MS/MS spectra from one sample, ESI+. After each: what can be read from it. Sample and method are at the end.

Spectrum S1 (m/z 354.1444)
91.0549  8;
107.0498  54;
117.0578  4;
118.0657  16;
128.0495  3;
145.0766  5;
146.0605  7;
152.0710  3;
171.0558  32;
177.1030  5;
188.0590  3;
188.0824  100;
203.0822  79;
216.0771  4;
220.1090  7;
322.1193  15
C19H20N3O4+; most likely C19H19N3O4 as [M+H]+. No structure assigned. tR 149 s.
Annotated peaks: 322.1193: C18H16N3O3+ loss of CH4O; 220.1090: C11H14N3O2+; 216.0771: C11H10N3O2+; 203.0822: C11H11N2O2+; 188.0824: C10H10N3O+; 177.1030: C10H13N2O+; 171.0558: C10H7N2O+; 146.0605: C9H8NO+; 145.0766: C9H9N2+; 118.0657: C8H8N+; 107.0498: C7H7O+; 91.0549: C7H7+

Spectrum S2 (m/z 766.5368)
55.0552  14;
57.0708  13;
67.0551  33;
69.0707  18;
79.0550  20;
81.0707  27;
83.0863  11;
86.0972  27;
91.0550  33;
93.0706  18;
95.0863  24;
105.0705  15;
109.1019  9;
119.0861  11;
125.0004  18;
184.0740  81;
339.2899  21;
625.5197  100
Composition C41H78NNaO8P+; not identified further. Class: Glycerophospholipids. Another ion of the same compound would help confirm this. tR 231 s.
Annotated peaks: 625.5197: C39H70NaO4+; 339.2899: C19H40NaO3+; 119.0861: C9H11+; 109.1019: C8H13+; 105.0705: C8H9+; 95.0863: C7H11+; 93.0706: C7H9+; 91.0550: C7H7+; 86.0972: C5H12N+; 83.0863: C6H11+; 81.0707: C6H9+; 79.0550: C6H7+; 69.0707: C5H9+; 67.0551: C5H7+; 57.0708: C4H9+; 55.0552: C4H7+

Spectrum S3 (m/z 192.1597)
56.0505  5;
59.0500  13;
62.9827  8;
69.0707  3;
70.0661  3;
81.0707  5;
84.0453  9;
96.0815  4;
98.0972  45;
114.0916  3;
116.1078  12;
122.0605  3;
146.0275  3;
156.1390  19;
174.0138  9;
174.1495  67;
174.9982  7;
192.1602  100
[M+H]+ of C9H21NO3. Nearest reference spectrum Triisopropanolamine, CC(O)CN(CC(C)O)CC(C)O; the fit is partial, so an isomer is as likely. tR 25 s.
Annotated peaks: 192.1602: C9H22NO3+ (precursor); 174.1495: C9H20NO2+ loss of H2O; 156.1390: C9H18NO+ loss of 2 H2O; 116.1078: C6H14NO+ loss of C3H8O2; 114.0916: C6H12NO+ loss of C3H10O2; 98.0972: C6H12N+ loss of C3H10O3; 96.0815: C6H10N+ loss of C3H12O3; 81.0707: C6H9+; 59.0500: C3H7O+

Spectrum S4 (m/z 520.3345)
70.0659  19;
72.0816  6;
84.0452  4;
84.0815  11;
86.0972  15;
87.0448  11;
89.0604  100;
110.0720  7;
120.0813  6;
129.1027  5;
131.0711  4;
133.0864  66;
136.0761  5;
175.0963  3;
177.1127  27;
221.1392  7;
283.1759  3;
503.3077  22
Composition C22H50NO12+; not identified further. tR 138 s.
Annotated peaks: 503.3077: C22H47O12+ loss of NH3; 221.1392: C10H21O5+; 177.1127: C8H17O4+; 133.0864: C6H13O3+; 89.0604: C4H9O2+; 87.0448: C4H7O2+

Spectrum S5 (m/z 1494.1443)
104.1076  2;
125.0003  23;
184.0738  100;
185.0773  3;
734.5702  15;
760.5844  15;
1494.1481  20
Not annotated. tR 247 s.

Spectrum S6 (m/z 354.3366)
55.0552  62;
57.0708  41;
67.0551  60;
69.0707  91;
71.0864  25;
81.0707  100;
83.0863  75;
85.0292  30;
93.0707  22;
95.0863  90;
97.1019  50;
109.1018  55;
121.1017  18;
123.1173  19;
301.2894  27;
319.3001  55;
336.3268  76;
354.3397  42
Composition C22H44NO2+; not identified further. tR 200 s.
Annotated peaks: 354.3397: C22H44NO2+ (precursor); 336.3268: C22H42NO+ loss of H2O; 123.1173: C9H15+; 121.1017: C9H13+; 109.1018: C8H13+; 97.1019: C7H13+; 95.0863: C7H11+; 93.0707: C7H9+; 85.0292: C4H5O2+; 83.0863: C6H11+; 81.0707: C6H9+; 71.0864: C5H11+; 69.0707: C5H9+; 67.0551: C5H7+; 57.0708: C4H9+; 55.0552: C4H7+

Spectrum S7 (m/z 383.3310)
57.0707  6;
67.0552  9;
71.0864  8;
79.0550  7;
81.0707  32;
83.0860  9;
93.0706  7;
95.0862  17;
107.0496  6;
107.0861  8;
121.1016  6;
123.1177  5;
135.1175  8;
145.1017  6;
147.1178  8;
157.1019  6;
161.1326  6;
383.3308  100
Not annotated. tR 109 s.

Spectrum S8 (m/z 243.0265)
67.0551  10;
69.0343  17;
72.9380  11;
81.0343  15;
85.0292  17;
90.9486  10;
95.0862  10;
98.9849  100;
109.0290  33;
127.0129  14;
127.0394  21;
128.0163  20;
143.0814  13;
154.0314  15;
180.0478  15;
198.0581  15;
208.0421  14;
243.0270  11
Composition C6H12O8P+; not identified further. Class: Organooxygen compounds. tR 36 s.
Annotated peaks: 243.0270: C6H12O8P+ (precursor); 127.0394: C6H7O3+; 109.0290: C6H5O2+; 98.9849: H4O4P+; 85.0292: C4H5O2+; 81.0343: C5H5O+; 69.0343: C4H5O+; 67.0551: C5H7+

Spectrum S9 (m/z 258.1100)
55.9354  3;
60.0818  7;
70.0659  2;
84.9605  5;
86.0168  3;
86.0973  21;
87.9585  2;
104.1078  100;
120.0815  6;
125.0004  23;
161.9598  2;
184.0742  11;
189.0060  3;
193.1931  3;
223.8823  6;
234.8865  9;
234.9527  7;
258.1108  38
Glycero-3-phosphocholine, C8H21NO6P, [M]+, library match (level 2). SMILES C[N+](C)(C)CCOP(=O)(O)OCC(O)CO. tR 39 s.
Annotated peaks: 258.1108: C8H21NO6P+ (precursor); 184.0742: C5H15NO4P+ loss of C3H6O2; 125.0004: C2H6O4P+; 104.1078: C5H14NO+; 86.0973: C5H12N+; 60.0818: C3H10N+

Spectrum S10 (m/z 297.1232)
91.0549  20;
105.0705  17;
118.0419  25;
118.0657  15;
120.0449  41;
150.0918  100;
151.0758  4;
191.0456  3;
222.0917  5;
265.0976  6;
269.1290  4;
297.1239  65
Tentative composition C17H17N2O3+. tR 147 s.
Annotated peaks: 297.1239: C17H17N2O3+ (precursor); 150.0918: C9H12NO+; 120.0449: C7H6NO+; 118.0657: C8H8N+; 118.0419: C8H6O+•; 105.0705: C8H9+; 91.0549: C7H7+

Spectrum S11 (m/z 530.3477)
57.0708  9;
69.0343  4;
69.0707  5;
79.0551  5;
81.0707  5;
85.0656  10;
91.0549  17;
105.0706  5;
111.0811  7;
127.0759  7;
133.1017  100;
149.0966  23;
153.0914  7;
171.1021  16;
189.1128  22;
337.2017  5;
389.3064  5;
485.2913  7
C31H48NO6+; most likely C31H44O6 as [M+NH4]+. No structure assigned. tR 191 s.
Annotated peaks: 485.2913: C29H41O6+ loss of C2H7N; 389.3064: C25H41O3+; 337.2017: C19H29O5+; 189.1128: C9H17O4+; 171.1021: C9H15O3+; 153.0914: C9H13O2+; 149.0966: C10H13O+; 133.1017: C10H13+; 127.0759: C7H11O2+; 111.0811: C7H11O+; 105.0706: C8H9+; 91.0549: C7H7+; 85.0656: C5H9O+; 81.0707: C6H9+; 79.0551: C6H7+; 69.0707: C5H9+; 57.0708: C4H9+

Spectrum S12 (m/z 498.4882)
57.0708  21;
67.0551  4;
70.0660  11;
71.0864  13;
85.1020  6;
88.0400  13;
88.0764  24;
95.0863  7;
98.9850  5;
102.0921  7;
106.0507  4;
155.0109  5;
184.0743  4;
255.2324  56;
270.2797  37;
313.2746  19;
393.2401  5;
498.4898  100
Level 4: C31H64NO3+. tR 204 s.
Annotated peaks: 498.4898: C31H64NO3+ (precursor); 313.2746: C19H37O3+; 270.2797: C17H36NO+; 255.2324: C16H31O2+; 106.0507: C3H8NO3+; 102.0921: C5H12NO+; 95.0863: C7H11+; 88.0764: C4H10NO+; 88.0400: C3H6NO2+; 85.1020: C6H13+; 71.0864: C5H11+; 70.0660: C4H8N+; 67.0551: C5H7+; 57.0708: C4H9+

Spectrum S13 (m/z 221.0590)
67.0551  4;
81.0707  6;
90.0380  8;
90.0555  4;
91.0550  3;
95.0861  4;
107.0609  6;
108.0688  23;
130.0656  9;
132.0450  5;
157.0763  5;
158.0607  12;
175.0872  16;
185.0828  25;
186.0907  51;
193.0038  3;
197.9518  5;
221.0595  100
Tentative composition C10H10ClN4+. tR 32 s.
Annotated peaks: 221.0595: C10H10ClN4+ (precursor); 186.0907: C10H10N4+•; 185.0828: C10H9N4+ loss of HCl; 157.0763: C10H9N2+ loss of HClN2; 130.0656: C9H8N+ loss of CH2ClN3; 108.0688: C6H8N2+•; 107.0609: C6H7N2+; 91.0550: C7H7+; 81.0707: C6H9+; 67.0551: C5H7+

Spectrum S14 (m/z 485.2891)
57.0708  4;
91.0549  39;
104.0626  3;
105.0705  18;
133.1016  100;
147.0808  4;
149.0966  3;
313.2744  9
Level 3: C29H40O6 | [M+H]+ | CCCc1ccc(C2OC(C(O)CO)C3OC(c4ccc(CCC)cc4)OC(CCC)C3O2)cc1 or isomer. tR 190 s.
Annotated peaks: 149.0966: C10H13O+; 147.0808: C10H11O+; 133.1016: C10H13+; 105.0705: C8H9+; 91.0549: C7H7+

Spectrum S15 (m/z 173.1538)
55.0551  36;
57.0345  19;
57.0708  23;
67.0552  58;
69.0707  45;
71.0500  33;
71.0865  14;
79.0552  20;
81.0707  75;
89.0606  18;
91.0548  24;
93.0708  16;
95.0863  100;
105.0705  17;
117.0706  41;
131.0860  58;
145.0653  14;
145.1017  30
Composition C10H21O2+; not identified further. tR 11 s.
Annotated peaks: 95.0863: C7H11+ loss of C3H10O2; 93.0708: C7H9+ loss of C3H12O2; 81.0707: C6H9+ loss of C4H12O2; 79.0552: C6H7+ loss of C4H14O2; 71.0865: C5H11+; 71.0500: C4H7O+; 69.0707: C5H9+; 67.0552: C5H7+; 57.0708: C4H9+; 57.0345: C3H5O+; 55.0551: C4H7+

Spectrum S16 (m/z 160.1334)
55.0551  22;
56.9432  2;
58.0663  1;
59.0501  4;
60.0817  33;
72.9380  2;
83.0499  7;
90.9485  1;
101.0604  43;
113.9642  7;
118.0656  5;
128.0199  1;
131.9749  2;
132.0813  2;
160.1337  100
Composition C8H18NO2+; not identified further. tR 23 s.
Annotated peaks: 160.1337: C8H18NO2+ (precursor); 101.0604: C5H9O2+ loss of C3H9N; 83.0499: C5H7O+ loss of C3H11NO; 60.0817: C3H10N+; 59.0501: C3H7O+; 55.0551: C4H7+

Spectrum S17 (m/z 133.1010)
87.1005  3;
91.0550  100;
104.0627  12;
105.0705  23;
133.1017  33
Composition C10H13+; not identified further. May be an in-source fragment. May be an in-source fragment of S11. tR 192 s.
Annotated peaks: 133.1017: C10H13+ (precursor); 105.0705: C8H9+ loss of C2H4; 104.0627: C8H8+•; 91.0550: C7H7+ loss of C3H6

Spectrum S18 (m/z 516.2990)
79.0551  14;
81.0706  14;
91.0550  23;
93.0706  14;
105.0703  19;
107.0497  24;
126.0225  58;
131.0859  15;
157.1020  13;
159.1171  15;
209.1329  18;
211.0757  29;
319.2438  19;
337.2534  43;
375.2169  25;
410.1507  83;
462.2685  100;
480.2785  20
[M+H]+ of C26H45NO7S: Taurocholic acid, CC(CCC(=O)NCCS(=O)(=O)O)C1CCC2C3C(O)CC4CC(O)CCC4(C)C3CC(O)C12C, or an isomer much like it. tR 156 s.
Structure candidates for C26H45NO7S [M+H]+, most likely first: 48% Taurocholic acid, CC(CCC(=O)NCCS(=O)(=O)O)C1CCC2C3C(O)CC4CC(O)CCC4(C)C3CC(O)C12C; 15% CC(CCC(=O)NCCS(=O)(=O)O)C1CCC2C3(O)CCC4CC(O)CCC4(C)C3CC(O)C12C; 7% taurohyocholic acid, CC(CCC(=O)NCCS(=O)(=O)O)C1CCC2C3C(O)C(O)C4CC(O)CCC4(C)C3CCC12C; 3% CC(CCC(=O)NCCS(=O)(=O)O)C1CCC2C3C(O)CC4CC(O)CCC4(C)C3(O)CCC12C; 27% something else
Annotated peaks: 462.2685: C26H40NO4S+ loss of 3 H2O; 337.2534: C24H33O+; 319.2438: C24H31+; 211.0757: C14H11O2+; 209.1329: C16H17+; 159.1171: C12H15+; 157.1020: C12H13+; 131.0859: C10H11+; 126.0225: C2H8NO3S+; 107.0497: C7H7O+; 105.0703: C8H9+; 93.0706: C7H9+; 91.0550: C7H7+; 81.0706: C6H9+; 79.0551: C6H7+

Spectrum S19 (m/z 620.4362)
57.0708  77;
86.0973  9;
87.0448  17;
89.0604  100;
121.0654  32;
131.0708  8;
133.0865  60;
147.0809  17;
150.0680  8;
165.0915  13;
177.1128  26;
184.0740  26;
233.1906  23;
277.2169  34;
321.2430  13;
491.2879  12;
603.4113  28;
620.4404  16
Composition C32H62NO10+; not identified further. tR 179 s.
Annotated peaks: 620.4404: C32H62NO10+ (precursor); 491.2879: C24H43O10+; 277.2169: C18H29O2+; 233.1906: C16H25O+; 184.0740: C9H12O4+•; 177.1128: C8H17O4+; 165.0915: C10H13O2+; 147.0809: C10H11O+; 133.0865: C6H13O3+; 131.0708: C6H11O3+; 121.0654: C8H9O+; 89.0604: C4H9O2+; 87.0448: C4H7O2+; 57.0708: C4H9+

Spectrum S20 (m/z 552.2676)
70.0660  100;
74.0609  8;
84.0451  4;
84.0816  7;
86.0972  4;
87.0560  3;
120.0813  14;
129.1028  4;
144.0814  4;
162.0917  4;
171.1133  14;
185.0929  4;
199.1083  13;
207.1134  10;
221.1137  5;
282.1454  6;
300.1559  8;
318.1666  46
C25H38N5O9+; most likely C25H37N5O9 as [M+H]+. No structure assigned. tR 132 s.
Structure candidates for C25H37N5O9 [M+H]+, most likely first: 19% CC(O)C(NC(=O)C(NC(=O)C1CCCN1C(=O)C(Cc1ccccc1)NC(=O)C(N)CO)C(C)O)C(=O)O (in silico); 81% something else
Annotated peaks: 318.1666: C13H24N3O6+; 282.1454: C13H20N3O4+; 221.1137: C8H17N2O5+; 207.1134: C11H15N2O2+; 199.1083: C9H15N2O3+; 185.0929: C8H13N2O3+; 171.1133: C8H15N2O2+; 120.0813: C8H10N+; 86.0972: C5H12N+; 84.0816: C5H10N+; 84.0451: C4H6NO+; 74.0609: C3H8NO+; 70.0660: C4H8N+

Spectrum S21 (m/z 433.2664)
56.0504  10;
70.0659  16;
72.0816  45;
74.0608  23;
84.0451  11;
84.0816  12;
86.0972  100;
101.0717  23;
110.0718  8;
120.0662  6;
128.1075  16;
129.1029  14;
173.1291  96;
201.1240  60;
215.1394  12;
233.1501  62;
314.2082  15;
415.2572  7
C19H37N4O7+; most likely C19H36N4O7 as [M+H]+. No structure assigned. tR 128 s.
Structure candidates for C19H36N4O7 [M+H]+, most likely first: 8% CC(C)CC(NC(=O)C(NC(=O)C(N)C(C)O)C(C)C)C(=O)NC(C(=O)O)C(C)O (in silico); 3% CCC(C)C(NC(=O)C(NC(=O)C(N)C(C)O)C(C)C)C(=O)NC(C(=O)O)C(C)O (in silico); 89% something else
Annotated peaks: 415.2572: C19H35N4O6+ loss of H2O; 314.2082: C15H28N3O4+; 233.1501: C10H21N2O4+; 215.1394: C10H19N2O3+; 201.1240: C9H17N2O3+; 173.1291: C8H17N2O2+; 129.1029: C6H13N2O+; 128.1075: C7H14NO+; 120.0662: C4H10NO3+; 110.0718: C5H8N3+; 101.0717: C4H9N2O+; 86.0972: C5H12N+; 84.0816: C5H10N+; 84.0451: C4H6NO+; 74.0608: C3H8NO+; 72.0816: C4H10N+; 70.0659: C4H8N+; 56.0504: C3H6N+

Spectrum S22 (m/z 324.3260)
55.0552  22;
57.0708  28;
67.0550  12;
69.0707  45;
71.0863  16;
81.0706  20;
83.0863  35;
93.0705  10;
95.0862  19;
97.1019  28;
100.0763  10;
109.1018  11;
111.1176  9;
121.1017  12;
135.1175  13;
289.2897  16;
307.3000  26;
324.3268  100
Composition C21H42NO+; not identified further. tR 208 s.
Annotated peaks: 324.3268: C21H42NO+ (precursor); 289.2897: C21H37+ loss of H2O + NH3; 135.1175: C10H15+; 121.1017: C9H13+; 111.1176: C8H15+; 109.1018: C8H13+; 100.0763: C5H10NO+; 97.1019: C7H13+; 95.0862: C7H11+; 93.0705: C7H9+; 83.0863: C6H11+; 81.0706: C6H9+; 71.0863: C5H11+; 69.0707: C5H9+; 67.0550: C5H7+; 57.0708: C4H9+; 55.0552: C4H7+

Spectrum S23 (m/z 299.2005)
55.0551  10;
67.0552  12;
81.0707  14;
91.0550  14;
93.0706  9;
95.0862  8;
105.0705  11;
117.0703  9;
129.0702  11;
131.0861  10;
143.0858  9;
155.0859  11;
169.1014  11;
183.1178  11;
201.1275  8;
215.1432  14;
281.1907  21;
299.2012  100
Composition C20H27O2+; not identified further. tR 159 s.
Annotated peaks: 299.2012: C20H27O2+ (precursor); 281.1907: C20H25O+ loss of H2O; 183.1178: C14H15+; 169.1014: C13H13+; 155.0859: C12H11+; 143.0858: C11H11+; 131.0861: C10H11+; 129.0702: C10H9+; 117.0703: C9H9+; 105.0705: C8H9+; 95.0862: C7H11+; 93.0706: C7H9+; 91.0550: C7H7+; 81.0707: C6H9+; 67.0552: C5H7+; 55.0551: C4H7+

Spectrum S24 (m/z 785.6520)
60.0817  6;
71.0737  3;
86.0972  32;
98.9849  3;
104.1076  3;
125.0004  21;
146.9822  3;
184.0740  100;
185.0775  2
Lipid SM 40:2;O2 (C45H89N2O6P, [M+H]+); chains and positions are not fixed. tR 341 s.
Annotated peaks: 184.0740: C5H15NO4P+; 125.0004: C2H6O4P+; 86.0972: C5H12N+; 60.0817: C3H10N+

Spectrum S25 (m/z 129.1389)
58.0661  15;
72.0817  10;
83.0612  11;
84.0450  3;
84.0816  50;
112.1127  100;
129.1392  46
C7H17N2+; most likely C7H16N2 as [M+H]+. No structure assigned. Class: Organonitrogen compounds. tR 17 s.
Structure candidates for C7H16N2 [M+H]+, most likely first: 23% 3-pyrrolidin-1-ylpropan-1-amine, NCCCN1CCCC1; 77% something else
Annotated peaks: 129.1392: C7H17N2+ (precursor); 112.1127: C7H14N+ loss of NH3; 84.0816: C5H10N+ loss of C2H7N; 72.0817: C4H10N+ loss of C3H7N; 58.0661: C3H8N+ loss of C4H9N

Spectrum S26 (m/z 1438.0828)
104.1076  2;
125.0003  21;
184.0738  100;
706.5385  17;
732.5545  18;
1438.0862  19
Unassigned. tR 231 s.

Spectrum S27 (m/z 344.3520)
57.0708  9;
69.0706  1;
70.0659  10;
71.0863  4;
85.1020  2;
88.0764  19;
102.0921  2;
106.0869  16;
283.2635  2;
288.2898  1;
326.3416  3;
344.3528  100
Composition C21H46NO2+; not identified further. tR 176 s.
Annotated peaks: 344.3528: C21H46NO2+ (precursor); 85.1020: C6H13+; 71.0863: C5H11+; 57.0708: C4H9+

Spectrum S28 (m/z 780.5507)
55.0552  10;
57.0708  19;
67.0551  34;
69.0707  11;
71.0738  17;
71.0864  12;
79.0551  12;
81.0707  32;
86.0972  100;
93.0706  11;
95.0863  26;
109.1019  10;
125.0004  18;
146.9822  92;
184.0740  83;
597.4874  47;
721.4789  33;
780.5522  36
C42H80NNaO8P+; most likely C42H80NO8P as [M+Na]+. No structure assigned. Class: Glycerophospholipids. tR 208 s.
Annotated peaks: 780.5522: C42H80NNaO8P+ (precursor); 146.9822: C2H5NaO4P+; 109.1019: C8H13+; 95.0863: C7H11+; 93.0706: C7H9+; 86.0972: C5H12N+; 81.0707: C6H9+; 79.0551: C6H7+; 71.0864: C5H11+; 69.0707: C5H9+; 67.0551: C5H7+; 57.0708: C4H9+; 55.0552: C4H7+

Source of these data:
Species: Mus musculus
MS platform: Q Exactive Plus
Sample: method: C8 reverse phase, positive polarity, ddMS2, Q Exactive Plus; material: lung tissue; treatment: uninfected control; health: healthy; latitude and longitude as deposited: 35.19 N, 97.44 W; extract: methanol-water then dichloromethane-methanol
Project: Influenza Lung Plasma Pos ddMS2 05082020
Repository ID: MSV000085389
